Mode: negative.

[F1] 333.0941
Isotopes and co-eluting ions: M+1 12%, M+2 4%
large [>50%]:
89.024 [C3H5O3-]
medium [15-50%]:
243.062 [C9H11N2O6- (loss of C3H6O3)]
small [<15%]:
68.879; 78.959; 87.009; 87.056; 88.988; 90.027; 110.025 [C5H4NO2-]; 111.020; 128.036; 146.047; 197.022; 200.057; 259.104; 289.114; 314.932
Call: Tentative composition C12H17N2O9-. Confidence 0.60. Observed at 78 s. Energy setting: 30.

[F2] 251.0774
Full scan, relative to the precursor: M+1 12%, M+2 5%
large [>50%]:
251.077 [precursor]
medium [15-50%]:
59.014 [C2H3O2- (loss of C7H12O6)]; 71.014 [C3H3O2- (loss of C6H12O6)]; 89.024 [C3H5O3- (loss of C6H10O5)]
small [<15%]:
55.994; 85.029 [C4H5O2- (loss of C5H10O6)]; 87.008 [C3H3O3- (loss of C6H12O5)]; 88.040; 101.024 [C4H5O3- (loss of C5H10O5)]; 113.024 [C5H5O3- (loss of C4H10O5)]; 119.035 [C4H7O4- (loss of C5H8O4)]; 129.019; 131.035 [C5H7O4- (loss of C4H8O4)]; 143.034 [C6H7O4- (loss of C3H8O4)]; 161.046 [C6H9O5- (loss of C3H6O3)]; 163.043; 179.056 [C6H11O6- (loss of C3H4O2)]; 208.074
Call: Likely formula C9H16O8 ([M-H]-, ion C9H15O8-). Confidence 0.97. Observed at 78 s. Energy setting: 30.
Possible structures for C9H16O8 [M-H]- (probability): CC(OC1OC(CO)C(O)C(O)C1O)C(=O)O (in silico): 15%; something else: 85%

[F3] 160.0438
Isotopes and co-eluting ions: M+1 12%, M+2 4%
large [>50%]:
116.054 [C5H10NS- (loss of CO2)]
medium [15-50%]:
74.025 [C2H4NO2- (loss of C4H6S)]; 160.044 [precursor]
small [<15%]:
58.030; 59.014; 70.030; 72.045; 84.045; 87.009; 88.040 [C3H6NO2- (loss of C3H4S)]; 98.025 [C4H4NO2- (loss of C2H6S)]; 98.061; 99.045; 117.057; 118.051; 130.051
Call: Likely formula C6H11NO2S ([M-H]-, ion C6H10NO2S-). Confidence 0.98. Observed at 77 s. Energy setting: 30.

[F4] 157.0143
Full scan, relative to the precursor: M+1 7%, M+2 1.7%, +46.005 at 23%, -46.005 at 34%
large [>50%]:
85.029 [C4H5O2- (loss of C2O3)]
medium [15-50%]:
89.024
small [<15%]:
57.035 [C3H5O- (loss of C3O4)]; 67.019; 69.035; 83.014; 86.025; 86.033; 90.027; 95.014 [C5H3O2- (loss of CH2O3)]; 100.020; 113.024; 128.035; 129.004; 157.014 [precursor]
Call: Ion formula C6H5O5-; adduct and structure open. Confidence 0.99. Observed at 78 s. Energy setting: 30.

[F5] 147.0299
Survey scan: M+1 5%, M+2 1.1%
large [>50%]:
129.019 [C5H5O4- (loss of H2O)]
medium [15-50%]:
85.029 [C4H5O2- (loss of CH2O3)]; 101.024 [C4H5O3- (loss of CH2O2)]; 103.040 [C4H7O3- (loss of CO2)]; 147.030 [precursor]
small [<15%]:
57.035 [C3H5O- (loss of C2H2O4)]; 130.022
Call: Ion formula C5H7O5-; adduct and structure open. Likely class: Hydroxy acids and derivatives. Confidence 0.92. Observed at 77 s. Energy setting: 30.

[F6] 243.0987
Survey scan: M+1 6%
large [>50%]:
114.056 [C5H8NO2- (loss of C5H7NO3)]
medium [15-50%]:
110.025 [C5H4NO2- (loss of C5H11NO3)]; 128.035 [C5H6NO3- (loss of C5H9NO2)]; 243.099 [precursor]
small [<15%]:
82.030 [C4H4NO- (loss of C6H11NO4)]; 98.025 [C4H4NO2- (loss of C6H11NO3)]; 99.926; 100.040; 116.035 [C4H6NO3- (loss of C6H9NO2)]; 130.087 [C6H12NO2- (loss of C4H3NO3)]; 152.035 [C7H6NO3- (loss of C3H9NO2)]; 153.030 [C6H5N2O3- (loss of C4H10O2)]; 173.963; 181.098 [C9H13N2O2- (loss of CH2O3)]; 199.109 [C9H15N2O3- (loss of CO2)]; 200.056 [C8H10NO5- (loss of C2H5N)]; 225.088 [C10H13N2O4- (loss of H2O)]; 226.120
Call: Ion formula C10H15N2O5-; adduct and structure open. Likely class: Carboxylic acids and derivatives. Confidence 1.00. Observed at 78 s. Energy setting: 30.

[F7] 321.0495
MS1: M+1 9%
large [>50%]:
78.959 [O3P- metaphosphate]; 195.007 [C5H8O6P- (loss of C5H6N2O2)]; 321.049 [precursor]
medium [15-50%]:
96.970 [H2O4P- dihydrogen phosphate]; 125.035 [C5H5N2O2- (loss of C5H9O6P)]
small [<15%]:
59.014; 61.988; 71.014; 89.024; 141.056; 176.996 [C5H6O5P- (loss of C5H8N2O3)]; 201.023; 203.040; 236.795; 300.162
Call: Putatively Thymidine 5'-monophosphate (C10H15N2O8P, [M-H]-): Cc1cn(C2CC(O)C(COP(=O)(O)O)O2)c(=O)nc1O. Compound class: Pyrimidine nucleotides. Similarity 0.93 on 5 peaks. Observed at 78 s. Energy setting: 30.

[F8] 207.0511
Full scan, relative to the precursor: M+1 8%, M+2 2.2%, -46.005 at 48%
large [>50%]:
85.030 [C4H5O2- (loss of C3H6O5)]
medium [15-50%]:
59.014 [C2H3O2- (loss of C5H8O5)]; 75.009 [C2H3O3- (loss of C5H8O4)]; 80.965; 95.014 [C5H3O2- (loss of C2H8O5)]; 101.024 [C4H5O3- (loss of C3H6O4)]; 113.025 [C5H5O3- (loss of C2H6O4)]; 157.015 [C6H5O5- (loss of CH6O2)]
small [<15%]:
72.993 [C2HO3- (loss of C5H10O4)]; 73.029 [C3H5O2- (loss of C4H6O5)]; 73.084; 84.097; 105.056 [C4H9O3- (loss of C3H2O4)]; 125.025 [C6H5O3- (loss of CH6O4)]; 129.019 [C5H5O4- (loss of C2H6O3)]; 161.046 [C6H9O5- (loss of CH2O2)]; 171.030 [C7H7O5- (loss of 2 H2O)]; 189.041 [C7H9O6- (loss of H2O)]
Call: Ion formula C7H11O7-; adduct and structure open. Confidence 0.99. Observed at 78 s. Energy setting: 30.

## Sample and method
Mass spectrometer: Thermo Scientific Q Exactive Plus
Repository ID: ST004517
